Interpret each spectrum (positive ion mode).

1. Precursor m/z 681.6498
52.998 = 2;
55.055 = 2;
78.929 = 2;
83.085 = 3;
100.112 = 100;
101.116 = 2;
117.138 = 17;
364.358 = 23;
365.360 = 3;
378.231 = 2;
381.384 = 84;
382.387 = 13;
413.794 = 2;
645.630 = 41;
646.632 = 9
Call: C42H85N2O4+; most likely C42H84N2O4 as [M+H]+. No structure assigned. Observed at 2.9 min.
Candidates for C42H84N2O4 [M+H]+, with the chance of each: CCCCCCC(O)CCCCCCCCCCC(=O)NCCCCCCNC(=O)CCCCCCCCCCC(O)CCCCCC (30%) | other (70%)
Peak formulas, by exact mass: 645.630 = C42H81N2O2+ | 381.384 = C24H49N2O+ | 364.358 = C24H46NO+ | 117.138 = C6H17N2+ | 100.112 = C6H14N+

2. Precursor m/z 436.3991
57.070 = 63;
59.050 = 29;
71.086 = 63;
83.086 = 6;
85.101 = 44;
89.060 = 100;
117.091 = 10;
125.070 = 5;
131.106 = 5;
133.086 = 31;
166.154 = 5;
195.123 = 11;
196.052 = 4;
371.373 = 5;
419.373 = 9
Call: C24H54NO5+; most likely C24H50O5 as [M+NH4]+. No structure assigned. Observed at 2.9 min.
Candidates for C24H50O5 [M+NH4]+, with the chance of each: 2-[2-[2-(2-hexadecoxyethoxy)ethoxy]ethoxy]ethanol, CCCCCCCCCCCCCCCCOCCOCCOCCOCCO (43%) | other (57%)
Peak formulas, by exact mass: 419.373 = C24H51O5+ | 195.123 = C8H19O5+ | 131.106 = C7H15O2+ | 117.091 = C6H13O2+ | 85.101 = C6H13+ | 83.086 = C6H11+ | 71.086 = C5H11+ | 59.050 = C3H7O+ | 57.070 = C4H9+

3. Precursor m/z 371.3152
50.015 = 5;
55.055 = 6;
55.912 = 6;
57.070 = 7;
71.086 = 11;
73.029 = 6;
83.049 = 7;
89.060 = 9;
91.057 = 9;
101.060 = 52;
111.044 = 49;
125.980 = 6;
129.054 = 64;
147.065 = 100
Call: Formula C22H42O4, ion [M+H]+. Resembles Di(2-ethylhexyl) adipate (CCCCC(CC)COC(=O)CCCCC(=O)OCC(CC)CCCC) but not peak for peak; possibly an isomer. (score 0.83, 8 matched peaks). Observed at 2.9 min.
Peak formulas, by exact mass: 147.065 = C6H11O4+ | 129.054 = C6H9O3+ | 111.044 = C6H7O2+ | 101.060 = C5H9O2+ | 83.049 = C5H7O+ | 71.086 = C5H11+ | 57.070 = C4H9+ | 55.055 = C4H7+

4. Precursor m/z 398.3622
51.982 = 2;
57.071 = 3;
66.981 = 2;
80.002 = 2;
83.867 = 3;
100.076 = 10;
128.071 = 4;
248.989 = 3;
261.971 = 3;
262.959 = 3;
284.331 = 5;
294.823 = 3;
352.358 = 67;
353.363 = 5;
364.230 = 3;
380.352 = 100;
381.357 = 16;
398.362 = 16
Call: C24H48NO3+; most likely C24H47NO3 as [M+H]+. No structure assigned. Observed at 2.9 min.
Candidates for C24H47NO3 [M+H]+, with the chance of each: CCCCCCCCCCCCCCCCCCN(C)C(=O)CCCC(=O)O (in silico) (23%) | other (77%)
Peak formulas, by exact mass: 398.362 = precursor | 380.352 = C24H46NO2+ | 352.358 = C23H46NO+ | 284.331 = C19H42N+ | 100.076 = C5H10NO+

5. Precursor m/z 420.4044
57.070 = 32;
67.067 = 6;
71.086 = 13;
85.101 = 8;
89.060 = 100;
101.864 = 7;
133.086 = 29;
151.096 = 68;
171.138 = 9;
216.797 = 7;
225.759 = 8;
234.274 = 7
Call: C24H54NO4+; most likely C24H50O4 as [M+NH4]+. No structure assigned. Observed at 3.1 min.
Candidates for C24H50O4 [M+NH4]+, with the chance of each: 2-[2-(2-octadecoxyethoxy)ethoxy]ethanol, CCCCCCCCCCCCCCCCCCOCCOCCOCCO (46%) | CC(C)CCCCCCCCCCCCCCCOCCOCCOCCO (in silico) (6%) | other (48%)
Peak formulas, by exact mass: 171.138 = C10H19O2+ | 151.096 = C6H15O4+ | 85.101 = C6H13+ | 71.086 = C5H11+ | 57.070 = C4H9+

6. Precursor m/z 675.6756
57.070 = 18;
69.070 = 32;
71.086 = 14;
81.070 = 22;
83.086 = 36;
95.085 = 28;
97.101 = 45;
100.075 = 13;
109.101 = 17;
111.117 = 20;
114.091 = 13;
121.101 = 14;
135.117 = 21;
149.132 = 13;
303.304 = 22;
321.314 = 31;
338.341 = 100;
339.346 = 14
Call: The ion is C44H87N2O2+. Observed at 3.1 min.
Peak formulas, by exact mass: 338.341 = C22H44NO+ | 321.314 = C22H41O+ | 303.304 = C22H39+ | 149.132 = C11H17+ | 135.117 = C10H15+ | 121.101 = C9H13+ | 114.091 = C6H12NO+ | 111.117 = C8H15+ | 109.101 = C8H13+ | 100.075 = C5H10NO+ | 97.101 = C7H13+ | 95.085 = C7H11+ | 83.086 = C6H11+ | 81.070 = C6H9+ | 71.086 = C5H11+ | 69.070 = C5H9+ | 57.070 = C4H9+

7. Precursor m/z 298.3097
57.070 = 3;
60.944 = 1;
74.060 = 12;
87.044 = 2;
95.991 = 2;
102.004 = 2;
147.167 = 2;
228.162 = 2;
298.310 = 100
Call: The ion is C19H40NO+. Observed at 3.3 min.
Candidates for C19H39NO [M+H]+, with the chance of each: 1-(hexadecylamino)propan-2-one, CCCCCCCCCCCCCCCCNCC(C)=O (9%) | N-hexadecylpropanamide, CCCCCCCCCCCCCCCCNC(=O)CC (5%) | N-hexadecyl-N-methylacetamide, CCCCCCCCCCCCCCCCN(C)C(C)=O (4%) | other (82%)
Peak formulas, by exact mass: 298.310 = precursor | 74.060 = C3H8NO+ | 57.070 = C4H9+

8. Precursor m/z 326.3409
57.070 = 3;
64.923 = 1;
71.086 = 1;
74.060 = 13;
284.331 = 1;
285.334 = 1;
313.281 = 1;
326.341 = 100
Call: C21H44NO+; most likely C21H43NO as [M+H]+. No structure assigned. Observed at 3.6 min.
Candidates for C21H43NO [M+H]+, with the chance of each: N-methyl-N-octadecylacetamide, CCCCCCCCCCCCCCCCCCN(C)C(C)=O (48%) | other (52%)
Peak formulas, by exact mass: 326.341 = precursor | 284.331 = C19H42N+ | 74.060 = C3H8NO+ | 71.086 = C5H11+ | 57.070 = C4H9+

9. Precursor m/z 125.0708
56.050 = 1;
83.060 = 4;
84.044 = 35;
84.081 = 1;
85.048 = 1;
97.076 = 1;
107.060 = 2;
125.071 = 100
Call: The ion is C6H9N2O+. Observed at 5.8 min.
Peak formulas, by exact mass: 125.071 = precursor | 107.060 = C6H7N2+ | 84.044 = C4H6NO+ | 83.060 = C4H7N2+

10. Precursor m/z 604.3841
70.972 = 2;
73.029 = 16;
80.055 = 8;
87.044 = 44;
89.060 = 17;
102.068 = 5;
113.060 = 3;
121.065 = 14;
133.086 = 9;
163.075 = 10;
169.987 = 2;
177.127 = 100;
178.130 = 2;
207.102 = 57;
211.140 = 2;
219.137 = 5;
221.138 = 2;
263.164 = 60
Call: [M+NH4]+ of C34H50O8: Cc1cc(CCC(=O)OCCOCCOCCOC(=O)CCc2cc(C)c(O)c(C(C)(C)C)c2)cc(C(C)(C)C)c1O, or an isomer much like it. Observed at 10.2 min.
Candidates for C34H50O8 [M+NH4]+, with the chance of each: Cc1cc(CCC(=O)OCCOCCOCCOC(=O)CCc2cc(C)c(O)c(C(C)(C)C)c2)cc(C(C)(C)C)c1O (42%) | other (58%)
Peak formulas, by exact mass: 263.164 = C16H23O3+ | 219.137 = C14H19O2+ | 207.102 = C12H15O3+ | 177.127 = C12H17O+ | 163.075 = C10H11O2+ | 121.065 = C8H9O+ | 87.044 = C4H7O2+ | 73.029 = C3H5O2+

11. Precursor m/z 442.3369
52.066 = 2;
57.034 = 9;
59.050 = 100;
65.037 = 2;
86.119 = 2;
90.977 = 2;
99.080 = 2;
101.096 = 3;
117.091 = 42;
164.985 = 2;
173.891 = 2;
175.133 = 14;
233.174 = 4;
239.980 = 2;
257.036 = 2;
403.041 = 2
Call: [M+NH4]+ of C21H44O8: PPG (7), CC(O)COC(C)COC(C)COC(C)COC(C)COC(C)COC(C)CO, or an isomer much like it. Observed at 10.2 min.
Candidates for C21H44O8 [M+NH4]+, with the chance of each: PPG (7), CC(O)COC(C)COC(C)COC(C)COC(C)COC(C)COC(C)CO (46%) | CC(O)COCC(C)OCC(C)OCC(C)OCC(C)OCC(C)OCC(C)O (3%) | other (51%)
Peak formulas, by exact mass: 175.133 = C9H19O3+ | 117.091 = C6H13O2+ | 59.050 = C3H7O+ | 57.034 = C3H5O+

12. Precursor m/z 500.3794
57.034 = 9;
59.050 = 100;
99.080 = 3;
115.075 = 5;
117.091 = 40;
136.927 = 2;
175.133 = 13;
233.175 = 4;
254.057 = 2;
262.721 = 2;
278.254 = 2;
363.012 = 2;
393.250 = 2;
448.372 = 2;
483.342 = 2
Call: [M+NH4]+ of C24H50O9: PPG (8), CC(O)COC(C)COC(C)COC(C)COC(C)COC(C)COC(C)COC(C)CO, or an isomer much like it. Observed at 10.3 min.
Candidates for C24H50O9 [M+NH4]+, with the chance of each: PPG (8), CC(O)COC(C)COC(C)COC(C)COC(C)COC(C)COC(C)COC(C)CO (36%) | CC(O)COC(C)COC(C)COC(C)COCC(C)OCC(C)OCC(C)OCC(C)O (6%) | other (58%)
Peak formulas, by exact mass: 233.175 = C12H25O4+ | 175.133 = C9H19O3+ | 117.091 = C6H13O2+ | 115.075 = C6H11O2+ | 59.050 = C3H7O+ | 57.034 = C3H5O+

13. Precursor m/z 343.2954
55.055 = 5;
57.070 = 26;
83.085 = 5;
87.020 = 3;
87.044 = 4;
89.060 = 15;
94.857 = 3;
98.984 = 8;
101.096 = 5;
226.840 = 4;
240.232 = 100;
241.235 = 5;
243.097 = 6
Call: The ion is C19H39N2O3+. Observed at 10.3 min.
Peak formulas, by exact mass: 240.232 = C15H30NO+ | 101.096 = C6H13O+ | 83.085 = C6H11+ | 57.070 = C4H9+ | 55.055 = C4H7+

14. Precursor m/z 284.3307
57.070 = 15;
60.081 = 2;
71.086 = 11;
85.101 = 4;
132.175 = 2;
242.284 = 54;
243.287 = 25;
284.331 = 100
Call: The ion is C19H42N+. Likely class: Organonitrogen compounds. Observed at 10.3 min.
Peak formulas, by exact mass: 284.331 = precursor | 242.284 = C16H36N+ | 85.101 = C6H13+ | 71.086 = C5H11+ | 60.081 = C3H10N+ | 57.070 = C4H9+

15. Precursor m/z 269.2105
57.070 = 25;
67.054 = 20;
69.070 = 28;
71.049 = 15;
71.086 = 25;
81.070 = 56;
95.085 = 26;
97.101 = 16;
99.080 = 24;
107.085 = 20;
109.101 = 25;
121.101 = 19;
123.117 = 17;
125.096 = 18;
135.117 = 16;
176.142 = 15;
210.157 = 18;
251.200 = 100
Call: The ion is C16H29O3+. Observed at 10.3 min.
Peak formulas, by exact mass: 251.200 = C16H27O2+ | 135.117 = C10H15+ | 125.096 = C8H13O+ | 123.117 = C9H15+ | 121.101 = C9H13+ | 109.101 = C8H13+ | 107.085 = C8H11+ | 99.080 = C6H11O+ | 97.101 = C7H13+ | 95.085 = C7H11+ | 81.070 = C6H9+ | 71.086 = C5H11+ | 71.049 = C4H7O+ | 69.070 = C5H9+ | 67.054 = C5H7+ | 57.070 = C4H9+

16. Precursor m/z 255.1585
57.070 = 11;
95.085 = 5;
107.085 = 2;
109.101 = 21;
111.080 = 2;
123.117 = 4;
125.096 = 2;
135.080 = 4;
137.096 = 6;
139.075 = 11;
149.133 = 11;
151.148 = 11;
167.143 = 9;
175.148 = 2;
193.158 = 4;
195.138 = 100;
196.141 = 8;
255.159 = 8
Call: C14H23O4+; most likely C14H22O4 as [M+H]+. No structure assigned. Observed at 10.3 min.
Peak formulas, by exact mass: 255.159 = precursor | 195.138 = C12H19O2+ | 193.158 = C13H21O+ | 167.143 = C11H19O+ | 151.148 = C11H19+ | 149.133 = C11H17+ | 139.075 = C8H11O2+ | 137.096 = C9H13O+ | 109.101 = C8H13+ | 95.085 = C7H11+ | 57.070 = C4H9+

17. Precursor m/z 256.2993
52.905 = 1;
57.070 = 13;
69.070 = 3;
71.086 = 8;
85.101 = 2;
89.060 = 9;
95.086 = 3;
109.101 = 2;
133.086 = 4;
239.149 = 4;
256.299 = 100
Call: The ion is C17H38N+. Likely class: Organonitrogen compounds. Observed at 10.4 min.
Peak formulas, by exact mass: 256.299 = precursor | 85.101 = C6H13+ | 71.086 = C5H11+ | 69.070 = C5H9+ | 57.070 = C4H9+

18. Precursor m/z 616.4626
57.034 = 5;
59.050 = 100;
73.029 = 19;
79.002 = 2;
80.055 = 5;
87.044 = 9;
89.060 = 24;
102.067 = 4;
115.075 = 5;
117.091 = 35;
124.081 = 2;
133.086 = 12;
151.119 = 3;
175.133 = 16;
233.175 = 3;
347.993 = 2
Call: [M+NH4]+ of C30H62O11: PPG (10), CC(O)COC(C)COC(C)COC(C)COC(C)COC(C)COC(C)COC(C)COC(C)COC(C)CO, or an isomer much like it. Observed at 10.4 min.
Candidates for C30H62O11 [M+NH4]+, with the chance of each: PPG (10), CC(O)COC(C)COC(C)COC(C)COC(C)COC(C)COC(C)COC(C)COC(C)COC(C)CO (39%) | CC(O)COC(C)COC(C)COC(C)COC(C)COCC(C)OCC(C)OCC(C)OCC(C)OCC(C)O (6%) | other (55%)
Peak formulas, by exact mass: 175.133 = C9H19O3+ | 133.086 = C6H13O3+ | 117.091 = C6H13O2+ | 115.075 = C6H11O2+ | 89.060 = C4H9O2+ | 87.044 = C4H7O2+ | 73.029 = C3H5O2+ | 59.050 = C3H7O+ | 57.034 = C3H5O+

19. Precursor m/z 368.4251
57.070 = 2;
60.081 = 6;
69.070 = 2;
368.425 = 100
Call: The ion is C25H54N+. Likely class: Organonitrogen compounds. Observed at 10.4 min.
Candidates, with the chance of each: docosyl(trimethyl)azanium, CCCCCCCCCCCCCCCCCCCCCC[N+](C)(C)C as [M]+ (28%) | methyltrioctylammonium, CCCCCCCC[N+](C)(CCCCCCCC)CCCCCCCC as [M]+ (12%) | N,3-diethyl-N-methylicosan-3-amine, CCCCCCCCCCCCCCCCCC(CC)(CC)N(C)CC as [M+H]+ (7%) | other (53%)
Peak formulas, by exact mass: 368.425 = precursor | 69.070 = C5H9+ | 60.081 = C3H10N+ | 57.070 = C4H9+

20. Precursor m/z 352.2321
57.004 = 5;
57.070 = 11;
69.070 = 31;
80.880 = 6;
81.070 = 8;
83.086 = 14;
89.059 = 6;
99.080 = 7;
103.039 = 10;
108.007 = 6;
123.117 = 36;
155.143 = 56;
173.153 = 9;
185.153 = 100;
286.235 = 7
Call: C16H34NO7+; most likely C16H30O7 as [M+NH4]+. No structure assigned. Observed at 10.6 min.
Peak formulas, by exact mass: 185.153 = C11H21O2+ | 173.153 = C10H21O2+ | 155.143 = C10H19O+ | 123.117 = C9H15+ | 103.039 = C4H7O3+ | 99.080 = C6H11O+ | 89.059 = C4H9O2+ | 83.086 = C6H11+ | 81.070 = C6H9+ | 69.070 = C5H9+ | 57.070 = C4H9+

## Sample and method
Mass spectrometer: Q Exactive
Run type: blank
Method: Kinetex 2.6 um C18
Study: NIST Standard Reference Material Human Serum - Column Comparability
Tags: GNPS, NIST, Serum, Chromatography
